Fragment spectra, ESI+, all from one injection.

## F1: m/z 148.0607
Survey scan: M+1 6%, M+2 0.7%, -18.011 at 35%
56.0504 | 18 C3H6N+ loss of C2H4O4
58.0660 | 2
60.0817 | 9
65.0395 | 4
71.9301 | 5
72.9380 | 3
84.0451 | 100 C4H6NO+ loss of CH2O2 + H2O
84.0816 | 7
85.0291 | 3 C4H5O2+ loss of CH5NO2
85.0655 | 3
87.0446 | 3
89.9406 | 2
102.0555 | 14 C4H8NO2+ loss of CH2O2
102.0918 | 6
107.9509 | 3
125.9613 | 3
130.0500 | 10 C5H8NO3+ loss of H2O
148.0605 | 3 C5H10NO4+ precursor
What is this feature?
Formula C5H9NO4, ion [M+H]+. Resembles glutamic acid (C(N)(CCC(=O)O)C(=O)O) but not peak for peak; possibly an isomer. Class: Organic acids and derivatives > Carboxylic acids and derivatives. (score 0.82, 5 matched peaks). It comes off at 1.5 min. CE 60.

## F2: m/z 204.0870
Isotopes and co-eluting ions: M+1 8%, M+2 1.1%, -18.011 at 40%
53.0395 | 8 C4H5+ loss of C4H9NO5
55.0188 | 8 C3H3O+ loss of C5H11NO4
56.0504 | 17 C3H6N+ loss of C5H8O5
60.0453 | 11 C2H6NO+ loss of C6H8O4
61.0293 | 8 C2H5O2+ loss of C6H9NO3
68.0504 | 15 C4H6N+ loss of C4H8O5
69.0343 | 21 C4H5O+ loss of C4H9NO4
70.0659 | 16 C4H8N+ loss of C4H6O5
72.9380 | 8
80.0503 | 13 C5H6N+ loss of C3H8O5
81.0342 | 13 C5H5O+ loss of C3H9NO4
84.0451 | 100 C4H6NO+ loss of C4H8O4
96.0450 | 69 C5H6NO+ loss of C3H8O4
97.0290 | 17 C5H5O2+ loss of C3H9NO3
98.0606 | 24 C5H8NO+ loss of C3H6O4
109.0290 | 9 C6H5O2+ loss of C2H9NO3
126.0552 | 52 C6H8NO2+ loss of C2H6O3
138.0551 | 87 C7H8NO2+ loss of CH6O3
144.0658 | 30 C6H10NO3+ loss of C2H4O2
158.0818 | 12 C7H12NO3+ loss of CH2O2
168.0657 | 8 C8H10NO3+ loss of 2 H2O
204.0867 | 8 C8H14NO5+ precursor
Best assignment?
The ion is C8H14NO5+. It comes off at 1.5 min. CE 60.

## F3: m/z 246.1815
55.0552 | 10 C4H7+ loss of C7H17N3O3
56.0504 | 12 C3H6N+ loss of C8H18N2O3
58.0660 | 8 C3H8N+ loss of C8H16N2O3
68.0505 | 5 C4H6N+ loss of C7H18N2O3
69.0344 | 5 C4H5O+ loss of C7H19N3O2
70.0659 | 15 C4H8N+ loss of C7H16N2O3
71.0612 | 7 C3H7N2+ loss of C8H17NO3
72.0816 | 19 C4H10N+ loss of C7H14N2O3
72.9380 | 5
84.0815 | 100 C5H10N+ loss of C6H14N2O3
86.0608 | 5 C4H8NO+ loss of C7H16N2O2
87.0560 | 6 C3H7N2O+ loss of C8H17NO2
90.0556 | 13 C3H8NO2+ loss of C8H16N2O
112.1122 | 7 C7H14N+ loss of C4H10N2O3
129.1027 | 5 C6H13N2O+ loss of C5H11NO2
132.0768 | 12 C4H10N3O2+ loss of C7H14O
140.0818 | 8
182.0634 | 5
186.0875 | 8
228.0990 | 5
229.1550 | 6
246.1804 | 10 C11H24N3O3+ precursor
What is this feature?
C11H24N3O3+; most likely C11H23N3O3 as [M+H]+. No structure assigned. It comes off at 1.6 min. CE 60.
Structure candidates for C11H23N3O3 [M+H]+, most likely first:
N8-succinylspermidine, NCCCNCCCCNC(=O)CCC(=O)O (0.21)
something else (0.79)

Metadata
Source: Rattus norvegicus
Mass spectrometer: Thermo Q Exactive Orbitrap
Preparation in this study: Feces (100 mg) extracted with 75% methanol, sonicated, centrifuged and filtered; reversed-phase UPLC HSS T3 column, Thermo Q Exactive Orbitrap.
This injection: treatment: normal saline (control); material: feces; health: healthy control; chromatography: Reversed phase; ACQUITY UPLC HSS T3 (100 x 2.1mm, 1.8um); duration: 2 weeks
Study: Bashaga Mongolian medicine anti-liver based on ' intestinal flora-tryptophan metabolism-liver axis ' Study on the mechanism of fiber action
